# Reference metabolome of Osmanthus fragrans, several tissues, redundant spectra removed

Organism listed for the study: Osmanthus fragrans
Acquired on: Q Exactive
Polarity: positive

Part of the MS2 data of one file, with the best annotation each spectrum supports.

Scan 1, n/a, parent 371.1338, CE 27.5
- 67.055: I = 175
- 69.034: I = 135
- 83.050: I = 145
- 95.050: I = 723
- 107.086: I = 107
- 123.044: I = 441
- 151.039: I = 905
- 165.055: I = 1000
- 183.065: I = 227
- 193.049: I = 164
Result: Ion formula C17H23O9+; adduct and structure open.
Assigned peaks: 67.055: C5H7+; 69.034: C4H5O+; 83.050: C5H7O+; 95.050: C6H7O+; 107.086: C8H11+; 123.044: C7H7O2+; 151.039: C8H7O3+; 165.055: C9H9O3+; 183.065: C9H11O4+; 193.049: C10H9O4+

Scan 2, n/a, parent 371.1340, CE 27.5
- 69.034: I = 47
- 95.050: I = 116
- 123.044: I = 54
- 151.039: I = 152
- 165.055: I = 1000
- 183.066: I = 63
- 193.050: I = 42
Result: Ion formula C17H23O9+; adduct and structure open.
Assigned peaks: 69.034: C4H5O+; 95.050: C6H7O+; 123.044: C7H7O2+; 151.039: C8H7O3+; 165.055: C9H9O3+; 183.066: C9H11O4+; 193.050: C10H9O4+

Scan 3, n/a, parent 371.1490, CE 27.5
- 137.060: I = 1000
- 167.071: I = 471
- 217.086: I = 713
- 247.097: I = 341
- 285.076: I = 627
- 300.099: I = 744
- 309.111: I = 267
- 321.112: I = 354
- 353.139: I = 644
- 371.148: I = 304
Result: Ion formula C21H23O6+; adduct and structure open.
Assigned peaks: 137.060: C8H9O2+; 167.071: C9H11O3+; 217.086: C13H13O3+; 247.097: C14H15O4+; 285.076: C16H13O5+ (C5H10O lost); 300.099: C17H16O5+•; 321.112: C20H17O4+ (CH6O2 lost); 353.139: C21H21O5+ (H2O lost); 371.148: C21H23O6+ (precursor)

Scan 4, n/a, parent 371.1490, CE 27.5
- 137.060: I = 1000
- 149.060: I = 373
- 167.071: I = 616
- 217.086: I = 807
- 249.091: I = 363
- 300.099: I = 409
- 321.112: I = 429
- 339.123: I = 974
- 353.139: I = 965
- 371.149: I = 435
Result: Ion formula C21H23O6+; adduct and structure open.
Assigned peaks: 137.060: C8H9O2+; 149.060: C9H9O2+; 167.071: C9H11O3+; 217.086: C13H13O3+; 249.091: C17H13O2+; 300.099: C17H16O5+•; 321.112: C20H17O4+ (CH6O2 lost); 339.123: C20H19O5+ (CH4O lost); 353.139: C21H21O5+ (H2O lost); 371.149: C21H23O6+ (precursor)

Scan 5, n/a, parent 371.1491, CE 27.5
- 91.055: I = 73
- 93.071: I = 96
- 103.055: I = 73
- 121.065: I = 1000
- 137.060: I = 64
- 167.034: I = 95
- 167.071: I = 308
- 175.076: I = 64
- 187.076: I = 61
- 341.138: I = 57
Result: Ion formula C21H23O6+; adduct and structure open.
Assigned peaks: 91.055: C7H7+; 93.071: C7H9+; 103.055: C8H7+; 121.065: C8H9O+; 137.060: C8H9O2+; 167.034: C8H7O4+; 167.071: C9H11O3+; 175.076: C11H11O2+; 187.076: C12H11O2+; 341.138: C20H21O5+ (CH2O lost)

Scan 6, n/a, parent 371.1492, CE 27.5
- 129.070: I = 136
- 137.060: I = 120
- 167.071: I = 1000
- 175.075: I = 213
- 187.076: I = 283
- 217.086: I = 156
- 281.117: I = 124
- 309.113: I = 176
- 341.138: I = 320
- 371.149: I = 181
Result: Best ion formula, uncertain: C21H23O6+.
Assigned peaks: 129.070: C10H9+; 137.060: C8H9O2+; 167.071: C9H11O3+; 175.075: C11H11O2+; 187.076: C12H11O2+; 217.086: C13H13O3+; 281.117: C18H17O3+ (C3H6O3 lost); 309.113: C19H17O4+ (C2H6O2 lost); 341.138: C20H21O5+ (CH2O lost); 371.149: C21H23O6+ (precursor)

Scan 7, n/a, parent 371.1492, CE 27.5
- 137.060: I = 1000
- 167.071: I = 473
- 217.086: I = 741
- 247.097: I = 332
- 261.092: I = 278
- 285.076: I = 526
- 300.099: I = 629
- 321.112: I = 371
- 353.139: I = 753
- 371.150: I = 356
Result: Ion formula C21H23O6+; adduct and structure open.
Assigned peaks: 137.060: C8H9O2+; 167.071: C9H11O3+; 217.086: C13H13O3+; 247.097: C14H15O4+; 261.092: C18H13O2+; 285.076: C16H13O5+ (C5H10O lost); 300.099: C17H16O5+•; 321.112: C20H17O4+ (CH6O2 lost); 353.139: C21H21O5+ (H2O lost); 371.150: C21H23O6+ (precursor)

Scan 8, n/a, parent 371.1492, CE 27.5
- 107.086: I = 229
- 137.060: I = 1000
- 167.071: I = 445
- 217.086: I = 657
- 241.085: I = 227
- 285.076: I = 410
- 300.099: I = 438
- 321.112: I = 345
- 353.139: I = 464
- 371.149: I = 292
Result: Ion formula C21H23O6+; adduct and structure open.
Assigned peaks: 107.086: C8H11+; 137.060: C8H9O2+; 167.071: C9H11O3+; 217.086: C13H13O3+; 285.076: C16H13O5+ (C5H10O lost); 300.099: C17H16O5+•; 321.112: C20H17O4+ (CH6O2 lost); 353.139: C21H21O5+ (H2O lost); 371.149: C21H23O6+ (precursor)

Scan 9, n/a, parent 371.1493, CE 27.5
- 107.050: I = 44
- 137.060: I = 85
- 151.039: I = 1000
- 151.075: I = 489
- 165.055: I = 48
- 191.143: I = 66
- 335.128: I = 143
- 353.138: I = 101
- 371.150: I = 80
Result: Ion formula C21H23O6+; adduct and structure open.
Assigned peaks: 107.050: C7H7O+; 137.060: C8H9O2+; 151.039: C8H7O3+; 151.075: C9H11O2+; 165.055: C9H9O3+; 191.143: C13H19O+; 335.128: C21H19O4+ (2 H2O lost); 371.150: C21H23O6+ (precursor)

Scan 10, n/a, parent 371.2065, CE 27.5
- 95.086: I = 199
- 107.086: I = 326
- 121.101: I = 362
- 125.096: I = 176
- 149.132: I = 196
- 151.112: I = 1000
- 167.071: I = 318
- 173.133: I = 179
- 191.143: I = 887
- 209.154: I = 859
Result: Ion formula C19H31O7+; adduct and structure open.
Assigned peaks: 95.086: C7H11+; 107.086: C8H11+; 121.101: C9H13+; 125.096: C8H13O+; 149.132: C11H17+; 151.112: C10H15O+; 167.071: C9H11O3+; 173.133: C13H17+; 191.143: C13H19O+; 209.154: C13H21O2+

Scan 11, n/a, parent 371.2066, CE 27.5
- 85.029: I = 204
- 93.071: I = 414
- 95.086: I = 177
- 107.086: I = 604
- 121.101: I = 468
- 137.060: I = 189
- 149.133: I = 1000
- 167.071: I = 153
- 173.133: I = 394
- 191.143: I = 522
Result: Ion formula C19H31O7+; adduct and structure open.
Assigned peaks: 85.029: C4H5O2+; 93.071: C7H9+; 95.086: C7H11+; 107.086: C8H11+; 121.101: C9H13+; 137.060: C8H9O2+; 149.133: C11H17+; 167.071: C9H11O3+; 173.133: C13H17+; 191.143: C13H19O+

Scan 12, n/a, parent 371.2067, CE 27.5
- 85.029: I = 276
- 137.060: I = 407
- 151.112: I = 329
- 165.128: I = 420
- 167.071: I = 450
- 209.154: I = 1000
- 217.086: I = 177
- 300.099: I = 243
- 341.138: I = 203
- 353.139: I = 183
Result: Likely formula C19H30O7 ([M+H]+, ion C19H31O7+).
Assigned peaks: 85.029: C4H5O2+; 137.060: C8H9O2+; 151.112: C10H15O+; 165.128: C11H17O+; 167.071: C9H11O3+; 209.154: C13H21O2+

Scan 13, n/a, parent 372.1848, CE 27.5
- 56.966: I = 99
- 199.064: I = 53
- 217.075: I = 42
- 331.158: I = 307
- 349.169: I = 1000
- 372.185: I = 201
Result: No annotation.

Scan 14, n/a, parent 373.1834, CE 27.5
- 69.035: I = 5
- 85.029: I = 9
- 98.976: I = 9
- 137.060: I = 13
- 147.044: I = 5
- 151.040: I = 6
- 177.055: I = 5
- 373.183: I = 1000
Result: No confident match or formula.

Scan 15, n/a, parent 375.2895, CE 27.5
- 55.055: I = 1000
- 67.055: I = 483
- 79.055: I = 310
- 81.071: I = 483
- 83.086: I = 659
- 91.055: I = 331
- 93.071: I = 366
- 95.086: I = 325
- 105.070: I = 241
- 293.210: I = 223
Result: Ion formula C24H39O3+; adduct and structure open.
Assigned peaks: 55.055: C4H7+; 67.055: C5H7+; 79.055: C6H7+; 81.071: C6H9+; 83.086: C6H11+; 91.055: C7H7+; 93.071: C7H9+; 95.086: C7H11+; 105.070: C8H9+

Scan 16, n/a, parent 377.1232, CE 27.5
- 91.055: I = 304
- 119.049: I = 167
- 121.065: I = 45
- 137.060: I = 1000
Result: Ion formula C19H21O8+; adduct and structure open.
Assigned peaks: 91.055: C7H7+; 119.049: C8H7O+; 121.065: C8H9O+; 137.060: C8H9O2+
Possible structures for C19H20O8 [M+H]+ (probability): CC=C1C(=O)OC=C(C(=O)OC)C1CC(=O)OCCc1ccc(O)c(O)c1, p=0.27; not listed, p=0.73

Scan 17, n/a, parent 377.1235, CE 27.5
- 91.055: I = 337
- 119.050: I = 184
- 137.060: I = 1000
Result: Ion formula C19H21O8+; adduct and structure open.
Assigned peaks: 91.055: C7H7+; 119.050: C8H7O+; 137.060: C8H9O2+
Possible structures for C19H20O8 [M+H]+ (probability): CC=C1C(=O)OC=C(C(=O)OC)C1CC(=O)OCCc1ccc(O)c(O)c1, p=0.27; not listed, p=0.73

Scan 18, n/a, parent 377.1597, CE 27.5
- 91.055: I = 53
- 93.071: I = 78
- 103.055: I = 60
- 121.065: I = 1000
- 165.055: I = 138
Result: Ion formula C20H25O7+; adduct and structure open.
Assigned peaks: 91.055: C7H7+; 93.071: C7H9+; 103.055: C8H7+; 121.065: C8H9O+; 165.055: C9H9O3+

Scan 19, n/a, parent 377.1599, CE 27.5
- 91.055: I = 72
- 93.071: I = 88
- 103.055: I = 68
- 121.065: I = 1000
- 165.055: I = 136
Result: Ion formula C20H25O7+; adduct and structure open.
Assigned peaks: 91.055: C7H7+; 93.071: C7H9+; 103.055: C8H7+; 121.065: C8H9O+; 165.055: C9H9O3+

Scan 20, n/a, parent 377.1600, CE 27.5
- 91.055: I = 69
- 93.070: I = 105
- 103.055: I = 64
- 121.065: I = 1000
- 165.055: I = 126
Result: Ion formula C20H25O7+; adduct and structure open.
Assigned peaks: 91.055: C7H7+; 93.070: C7H9+; 103.055: C8H7+; 121.065: C8H9O+; 165.055: C9H9O3+

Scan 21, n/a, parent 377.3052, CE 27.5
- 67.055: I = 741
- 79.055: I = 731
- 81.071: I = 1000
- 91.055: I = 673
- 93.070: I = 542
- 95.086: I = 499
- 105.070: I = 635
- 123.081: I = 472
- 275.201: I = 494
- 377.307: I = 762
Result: Ion formula C24H41O3+; adduct and structure open.
Assigned peaks: 67.055: C5H7+; 79.055: C6H7+; 81.071: C6H9+; 91.055: C7H7+; 93.070: C7H9+; 95.086: C7H11+; 105.070: C8H9+; 123.081: C8H11O+; 275.201: C18H27O2+; 377.307: C24H41O3+ (precursor)

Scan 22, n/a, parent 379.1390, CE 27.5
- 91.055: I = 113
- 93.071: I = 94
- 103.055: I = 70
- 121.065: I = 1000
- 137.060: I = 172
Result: Ion formula C19H23O8+; adduct and structure open.
Assigned peaks: 91.055: C7H7+; 93.071: C7H9+; 103.055: C8H7+; 121.065: C8H9O+; 137.060: C8H9O2+

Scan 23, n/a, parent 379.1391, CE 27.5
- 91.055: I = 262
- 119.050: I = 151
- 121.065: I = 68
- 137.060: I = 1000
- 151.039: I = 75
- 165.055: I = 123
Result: Ion formula C19H23O8+; adduct and structure open.
Assigned peaks: 91.055: C7H7+; 119.050: C8H7O+; 121.065: C8H9O+; 137.060: C8H9O2+; 151.039: C8H7O3+; 165.055: C9H9O3+

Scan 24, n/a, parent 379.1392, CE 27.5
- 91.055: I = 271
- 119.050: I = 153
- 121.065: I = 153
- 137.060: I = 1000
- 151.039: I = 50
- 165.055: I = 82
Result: Ion formula C19H23O8+; adduct and structure open. Class: Phenols.
Assigned peaks: 91.055: C7H7+; 119.050: C8H7O+; 121.065: C8H9O+; 137.060: C8H9O2+; 151.039: C8H7O3+; 165.055: C9H9O3+

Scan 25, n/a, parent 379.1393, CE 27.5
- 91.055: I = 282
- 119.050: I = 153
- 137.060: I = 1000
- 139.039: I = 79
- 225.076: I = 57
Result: Ion formula C19H23O8+; adduct and structure open.
Assigned peaks: 91.055: C7H7+; 119.050: C8H7O+; 137.060: C8H9O2+; 139.039: C7H7O3+; 225.076: C11H13O5+

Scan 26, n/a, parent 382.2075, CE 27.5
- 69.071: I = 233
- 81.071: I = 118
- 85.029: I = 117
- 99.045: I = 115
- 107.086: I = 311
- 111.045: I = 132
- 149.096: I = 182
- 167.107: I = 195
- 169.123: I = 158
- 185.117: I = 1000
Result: Likely formula C16H28O9 ([M+NH4]+, ion C16H32NO9+).
Assigned peaks: 69.071: C5H9+; 81.071: C6H9+; 85.029: C4H5O2+; 99.045: C5H7O2+; 107.086: C8H11+; 111.045: C6H7O2+; 149.096: C10H13O+; 167.107: C10H15O2+; 169.123: C10H17O2+; 185.117: C10H17O3+

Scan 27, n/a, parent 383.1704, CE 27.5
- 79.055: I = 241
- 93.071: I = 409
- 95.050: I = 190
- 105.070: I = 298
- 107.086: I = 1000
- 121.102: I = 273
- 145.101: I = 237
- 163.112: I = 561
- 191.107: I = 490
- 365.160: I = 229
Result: Likely formula C19H26O8 ([M+H]+, ion C19H27O8+).
Assigned peaks: 79.055: C6H7+; 93.071: C7H9+; 95.050: C6H7O+; 105.070: C8H9+; 107.086: C8H11+; 121.102: C9H13+; 145.101: C11H13+; 163.112: C11H15O+; 191.107: C12H15O2+; 365.160: C19H25O7+ (H2O lost)

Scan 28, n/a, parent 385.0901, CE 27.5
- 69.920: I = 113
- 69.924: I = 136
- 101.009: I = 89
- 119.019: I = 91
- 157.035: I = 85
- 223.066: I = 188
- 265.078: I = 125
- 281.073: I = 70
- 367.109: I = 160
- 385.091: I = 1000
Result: Unknown.

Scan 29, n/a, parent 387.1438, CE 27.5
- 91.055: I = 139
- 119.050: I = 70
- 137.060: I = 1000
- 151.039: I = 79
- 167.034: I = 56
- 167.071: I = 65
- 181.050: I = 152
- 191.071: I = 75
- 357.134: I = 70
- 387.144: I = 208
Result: Ion formula C21H23O7+; adduct and structure open.
Assigned peaks: 91.055: C7H7+; 119.050: C8H7O+; 137.060: C8H9O2+; 151.039: C8H7O3+; 167.034: C8H7O4+; 167.071: C9H11O3+; 181.050: C9H9O4+; 191.071: C11H11O3+; 357.134: C20H21O6+ (CH2O lost); 387.144: C21H23O7+ (precursor)

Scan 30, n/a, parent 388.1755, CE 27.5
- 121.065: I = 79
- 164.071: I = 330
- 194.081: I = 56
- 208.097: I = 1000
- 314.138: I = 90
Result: Ion formula C21H26NO6+; adduct and structure open.
Assigned peaks: 121.065: C8H9O+; 164.071: C9H10NO2+; 194.081: C10H12NO3+; 208.097: C11H14NO3+; 314.138: C18H20NO4+ (C3H6O2 lost)
